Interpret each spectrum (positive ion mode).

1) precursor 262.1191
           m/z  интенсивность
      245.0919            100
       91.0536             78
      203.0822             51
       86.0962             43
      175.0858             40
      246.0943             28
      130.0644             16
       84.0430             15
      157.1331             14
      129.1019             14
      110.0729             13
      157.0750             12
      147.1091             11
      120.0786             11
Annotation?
C13H16N3O3+; most likely C13H15N3O3 as [M+H]+. No structure assigned. It comes off at 63 s.
Possible structures for C13H15N3O3 [M+H]+ (probability): 0.21 2-[(2S,5S)-5-benzyl-3,6-dioxopiperazin-2-yl]acetamide, NC(=O)CC1NC(=O)C(Cc2ccccc2)NC1=O (in silico); 0.79 not listed

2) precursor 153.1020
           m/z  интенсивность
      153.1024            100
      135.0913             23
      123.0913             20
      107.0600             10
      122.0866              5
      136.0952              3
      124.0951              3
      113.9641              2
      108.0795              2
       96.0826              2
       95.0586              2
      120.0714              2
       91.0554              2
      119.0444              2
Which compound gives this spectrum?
Assigned ions: 135.0913 C8H11N2+, 123.0913 C7H11N2+, 108.0795 C7H10N+, 107.0600 C6H7N2+. C8H13N2O+; most likely C8H12N2O as [M+H]+. No structure assigned. It comes off at 65 s.
Possible structures for C8H12N2O [M+H]+ (probability): 0.30 2-(3,6-dimethylpyrazin-2-yl)ethanol, Cc1cnc(C)c(CCO)n1; 0.07 2-(5,6-dimethylpyrazin-2-yl)ethanol, Cc1ncc(CCO)nc1C; 0.06 Cc1cnc(CCO)c(C)n1 (in silico); 0.57 not listed

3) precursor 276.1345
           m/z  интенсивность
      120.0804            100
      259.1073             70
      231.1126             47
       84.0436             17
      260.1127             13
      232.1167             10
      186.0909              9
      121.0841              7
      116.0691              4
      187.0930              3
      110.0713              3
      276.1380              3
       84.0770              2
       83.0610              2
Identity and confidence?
Peaks explained: 259.1073 C14H15N2O3+, 231.1126 C13H15N2O2+, 186.0909 C12H12NO+, 120.0804 C8H10N+, 116.0691 C5H10NO2+, 84.0436 C4H6NO+. Composition C14H18N3O3+; not identified further. Class: Carboxylic acids and derivatives. It comes off at 67 s.
Possible structures for C14H17N3O3 [M+H]+ (probability): 0.30 Cyclo(S-Phe-S-Gln), NC(=O)CCC1NC(=O)C(Cc2ccccc2)NC1=O; 0.70 not listed

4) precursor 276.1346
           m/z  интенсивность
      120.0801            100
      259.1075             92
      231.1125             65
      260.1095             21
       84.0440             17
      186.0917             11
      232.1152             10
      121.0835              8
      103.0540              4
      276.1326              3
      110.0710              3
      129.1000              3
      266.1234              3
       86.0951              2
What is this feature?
Peaks explained: 259.1075 C14H15N2O3+, 120.0801 C8H10N+. Composition C14H18N3O3+; not identified further. Class: Carboxylic acids and derivatives. It comes off at 67 s.
Possible structures for C14H17N3O3 [M+H]+ (probability): 0.30 Cyclo(S-Phe-S-Gln), NC(=O)CCC1NC(=O)C(Cc2ccccc2)NC1=O; 0.70 not listed

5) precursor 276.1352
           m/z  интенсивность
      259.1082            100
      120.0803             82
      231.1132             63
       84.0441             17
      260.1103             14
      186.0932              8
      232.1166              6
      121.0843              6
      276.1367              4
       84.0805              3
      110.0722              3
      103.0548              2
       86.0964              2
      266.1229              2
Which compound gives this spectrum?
Peaks explained: 259.1082 C14H15N2O3+, 120.0803 C8H10N+. Composition C14H18N3O3+; not identified further. Class: Carboxylic acids and derivatives. It comes off at 68 s.
Possible structures for C14H17N3O3 [M+H]+ (probability): 0.30 Cyclo(S-Phe-S-Gln), NC(=O)CCC1NC(=O)C(Cc2ccccc2)NC1=O; 0.70 not listed

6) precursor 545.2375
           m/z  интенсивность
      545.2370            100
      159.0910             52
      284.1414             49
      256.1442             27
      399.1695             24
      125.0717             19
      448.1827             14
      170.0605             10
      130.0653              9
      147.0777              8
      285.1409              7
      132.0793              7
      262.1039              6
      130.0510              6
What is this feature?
Peaks explained: 284.1414 C21H18N+, 159.0910 C10H11N2+. C25H33N6O8+; most likely C25H32N6O8 as [M+H]+. No structure assigned. Class: Polypeptides. It comes off at 71 s.
Possible structures for C25H32N6O8 [M+H]+ (probability): 0.21 NC(=O)CCC(NC(=O)C(CC(=O)O)NC(=O)C(Cc1c[nH]c2ccccc12)NC(=O)C1CCCN1)C(=O)O (in silico); 0.79 not listed

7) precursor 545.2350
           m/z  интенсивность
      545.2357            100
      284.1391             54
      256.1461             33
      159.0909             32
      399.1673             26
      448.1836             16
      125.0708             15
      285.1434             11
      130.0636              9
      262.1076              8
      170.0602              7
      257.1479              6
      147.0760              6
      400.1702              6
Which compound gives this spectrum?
Main product ions: 284.1391 C16H18N3O2+, 159.0909 C10H11N2+, 125.0708 C6H9N2O+. C25H33N6O8+; most likely C25H32N6O8 as [M+H]+. No structure assigned. Class: Polypeptides. It comes off at 72 s.
Possible structures for C25H32N6O8 [M+H]+ (probability): 0.21 NC(=O)CCC(NC(=O)C(CC(=O)O)NC(=O)C(Cc1c[nH]c2ccccc12)NC(=O)C1CCCN1)C(=O)O (in silico); 0.79 not listed

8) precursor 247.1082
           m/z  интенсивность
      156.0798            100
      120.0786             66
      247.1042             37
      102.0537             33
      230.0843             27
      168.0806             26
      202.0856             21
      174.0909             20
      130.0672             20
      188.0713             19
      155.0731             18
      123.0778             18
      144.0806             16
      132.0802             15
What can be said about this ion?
Main product ions: 168.0806 C12H10N+, 156.0798 C11H10N+, 102.0537 C4H8NO2+. Composition C13H15N2O3+; not identified further. It comes off at 73 s.

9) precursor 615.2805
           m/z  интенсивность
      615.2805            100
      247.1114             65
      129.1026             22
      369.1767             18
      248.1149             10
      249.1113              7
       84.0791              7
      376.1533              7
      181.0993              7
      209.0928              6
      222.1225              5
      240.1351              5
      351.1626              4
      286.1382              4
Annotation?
Assigned ions: 209.0928 C10H13N2O3+, 129.1026 C6H13N2O+. C26H43N6O9S+; most likely C26H42N6O9S as [M+H]+. No structure assigned. Class: Polypeptides. It comes off at 73 s.
Possible structures for C26H42N6O9S [M+H]+ (probability): 0.23 CSCCC(NC(=O)C1CCCN1C(=O)C(CCC(=O)O)NC(=O)C(CCCCN)NC(=O)C1CCC(=O)N1)C(=O)O (in silico); 0.77 not listed

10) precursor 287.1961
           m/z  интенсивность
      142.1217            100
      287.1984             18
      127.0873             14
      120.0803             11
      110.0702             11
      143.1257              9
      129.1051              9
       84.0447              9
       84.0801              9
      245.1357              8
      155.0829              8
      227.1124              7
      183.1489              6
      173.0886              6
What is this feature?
Assigned ions: 142.1217 C8H16NO+, 127.0873 C6H11N2O+, 120.0803 C8H10N+. C14H27N2O4+; most likely C14H26N2O4 as [M+H]+. No structure assigned. Class: Carboxylic acids and derivatives. It comes off at 73 s.

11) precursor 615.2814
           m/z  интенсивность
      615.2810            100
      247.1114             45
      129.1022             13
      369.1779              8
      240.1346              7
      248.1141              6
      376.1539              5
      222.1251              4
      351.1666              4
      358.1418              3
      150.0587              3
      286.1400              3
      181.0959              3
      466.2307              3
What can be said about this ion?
Peaks explained: 240.1346 C11H18N3O3+, 129.1022 C6H13N2O+. C26H43N6O9S+; most likely C26H42N6O9S as [M+H]+. No structure assigned. Class: Polypeptides. It comes off at 74 s.
Possible structures for C26H42N6O9S [M+H]+ (probability): 0.21 CSCCC(NC(=O)C1CCCN1C(=O)C(CCC(=O)O)NC(=O)C(CCCCN)NC(=O)C1CCC(=O)N1)C(=O)O (in silico); 0.79 not listed

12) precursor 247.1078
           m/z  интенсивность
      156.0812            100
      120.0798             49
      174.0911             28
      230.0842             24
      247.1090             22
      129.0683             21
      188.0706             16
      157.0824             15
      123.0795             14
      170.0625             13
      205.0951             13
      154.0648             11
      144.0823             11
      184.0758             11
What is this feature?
Peaks explained: 188.0706 C11H10NO2+, 174.0911 C11H12NO+, 156.0812 C11H10N+, 129.0683 C10H9+, 123.0795 C8H11O+, 120.0798 C8H10N+. Composition C13H15N2O3+; not identified further. It comes off at 74 s.

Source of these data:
Source given for the study: Homo sapiens
Acquired on: maXis
Study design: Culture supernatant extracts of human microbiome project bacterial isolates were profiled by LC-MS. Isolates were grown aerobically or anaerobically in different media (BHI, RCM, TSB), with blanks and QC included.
Extract: SPE, 100% methanol elution
Method: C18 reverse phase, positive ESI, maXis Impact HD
Material: culture supernatant
Strain: Bifidobacterium longum subsp. longum 44B
Medium: tryptic soy broth
Setting: anaerobic
Title: HMP cultures full set
Accession: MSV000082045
